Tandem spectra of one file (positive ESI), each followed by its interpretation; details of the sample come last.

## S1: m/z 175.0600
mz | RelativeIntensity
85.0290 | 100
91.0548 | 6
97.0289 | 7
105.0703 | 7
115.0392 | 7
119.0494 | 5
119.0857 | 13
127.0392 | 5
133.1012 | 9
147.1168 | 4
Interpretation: Fragment formulas: 115.0392 C5H7O3+, 97.0289 C5H5O2+, 85.0290 C4H5O2+. Ion formula C7H11O5+; adduct and structure open. Confidence 1.00. RT 9.8 min.
Possible structures for C7H12O6 [M+H-H2O]+ (probability): 0.24 CC(=O)OC1C(CO)OC(O)C1O | 0.20 CC(=O)OC1C(O)OC(CO)C1O | 0.06 CC(=O)OC1OC(CO)C(O)C1O | 0.50 none of these

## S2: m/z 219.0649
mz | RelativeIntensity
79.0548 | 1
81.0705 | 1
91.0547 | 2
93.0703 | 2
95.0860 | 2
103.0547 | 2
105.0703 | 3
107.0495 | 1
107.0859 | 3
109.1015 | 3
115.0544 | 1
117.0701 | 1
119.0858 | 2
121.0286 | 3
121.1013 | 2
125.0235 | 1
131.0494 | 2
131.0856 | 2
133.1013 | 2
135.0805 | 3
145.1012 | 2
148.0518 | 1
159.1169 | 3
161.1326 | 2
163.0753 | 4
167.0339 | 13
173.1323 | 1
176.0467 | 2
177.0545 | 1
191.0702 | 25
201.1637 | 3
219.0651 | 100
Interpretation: Peaks explained: 191.0702 C11H11O3+, 167.0339 C8H7O4+, 163.0753 C10H11O2+, 121.0286 C7H5O2+. Ion formula C12H11O4+; adduct and structure open. Confidence 1.00. RT 9.8 min.

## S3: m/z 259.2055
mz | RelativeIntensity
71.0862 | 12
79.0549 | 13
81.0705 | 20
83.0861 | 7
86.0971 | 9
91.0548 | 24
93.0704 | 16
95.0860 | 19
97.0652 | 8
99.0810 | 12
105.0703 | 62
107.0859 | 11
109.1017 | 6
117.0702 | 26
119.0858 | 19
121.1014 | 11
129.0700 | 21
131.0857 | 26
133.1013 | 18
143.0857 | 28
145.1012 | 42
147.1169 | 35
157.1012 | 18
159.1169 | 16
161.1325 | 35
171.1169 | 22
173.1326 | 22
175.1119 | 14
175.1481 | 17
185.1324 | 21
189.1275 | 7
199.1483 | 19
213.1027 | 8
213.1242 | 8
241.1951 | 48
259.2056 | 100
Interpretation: Fragments: 241.1951 C18H25+, 105.0703 C8H9+. The ion is best explained as C18H27O+. RT 9.9 min.

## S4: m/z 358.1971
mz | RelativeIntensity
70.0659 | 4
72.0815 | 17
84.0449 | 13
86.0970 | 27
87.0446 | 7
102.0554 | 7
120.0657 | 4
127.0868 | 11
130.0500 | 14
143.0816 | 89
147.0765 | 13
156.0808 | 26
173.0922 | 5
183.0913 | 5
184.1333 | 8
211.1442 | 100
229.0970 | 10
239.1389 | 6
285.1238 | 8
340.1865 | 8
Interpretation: Fragment formulas: 211.1442 C11H19N2O2+, 143.0816 C6H11N2O2+, 86.0970 C5H12N+. Likely formula C16H27N3O6 ([M+H]+, ion C16H28N3O6+). Confidence 0.82. RT 9.9 min.

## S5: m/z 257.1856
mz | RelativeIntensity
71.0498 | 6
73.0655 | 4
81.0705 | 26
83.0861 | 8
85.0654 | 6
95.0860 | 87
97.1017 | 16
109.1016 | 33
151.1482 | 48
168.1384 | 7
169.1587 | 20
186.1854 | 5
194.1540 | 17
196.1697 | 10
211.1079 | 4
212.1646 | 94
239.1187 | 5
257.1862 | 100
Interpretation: Likely formula C13H24N2O3 ([M+H]+, ion C13H25N2O3+). Likely class: Carboxylic acids and derivatives. Confidence 0.96. RT 9.9 min.

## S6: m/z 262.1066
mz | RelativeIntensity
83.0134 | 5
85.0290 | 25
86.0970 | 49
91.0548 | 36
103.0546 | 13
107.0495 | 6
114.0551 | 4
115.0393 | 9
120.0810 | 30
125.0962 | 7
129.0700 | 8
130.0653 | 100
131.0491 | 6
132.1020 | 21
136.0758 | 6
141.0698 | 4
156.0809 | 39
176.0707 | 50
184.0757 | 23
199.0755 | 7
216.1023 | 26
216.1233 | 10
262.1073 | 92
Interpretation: Peaks explained: 176.0707 C10H10NO2+, 130.0653 C9H8N+. Likely formula C14H15NO4 ([M+H]+, ion C14H16NO4+). Confidence 0.93. RT 9.9 min.

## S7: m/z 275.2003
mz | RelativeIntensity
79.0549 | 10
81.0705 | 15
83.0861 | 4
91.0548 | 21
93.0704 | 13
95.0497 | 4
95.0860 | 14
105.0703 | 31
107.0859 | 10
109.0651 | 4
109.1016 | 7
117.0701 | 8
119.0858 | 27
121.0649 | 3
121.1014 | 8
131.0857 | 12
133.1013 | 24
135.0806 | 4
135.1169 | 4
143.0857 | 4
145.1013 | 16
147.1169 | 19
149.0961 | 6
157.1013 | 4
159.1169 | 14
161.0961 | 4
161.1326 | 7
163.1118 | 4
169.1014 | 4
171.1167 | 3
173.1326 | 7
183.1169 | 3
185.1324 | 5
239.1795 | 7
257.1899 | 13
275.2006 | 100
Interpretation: Peaks explained: 133.1013 C10H13+, 119.0858 C9H11+, 105.0703 C8H9+. Ion formula C18H27O2+; adduct and structure open. Confidence 1.00. RT 10.0 min.

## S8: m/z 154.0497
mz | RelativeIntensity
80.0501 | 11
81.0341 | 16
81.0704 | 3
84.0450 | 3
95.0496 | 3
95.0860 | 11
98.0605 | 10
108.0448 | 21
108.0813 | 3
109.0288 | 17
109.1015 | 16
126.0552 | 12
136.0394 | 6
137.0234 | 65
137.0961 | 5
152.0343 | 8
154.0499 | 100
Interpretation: Peaks explained: 137.0234 C7H5O3+, 108.0448 C6H6NO+. Ion formula C7H8NO3+; adduct and structure open. Confidence 1.00. RT 10.0 min.

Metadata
MS platform: Q Exactive
This injection: extract: methanol; medium: SY; run type: medium control
Project: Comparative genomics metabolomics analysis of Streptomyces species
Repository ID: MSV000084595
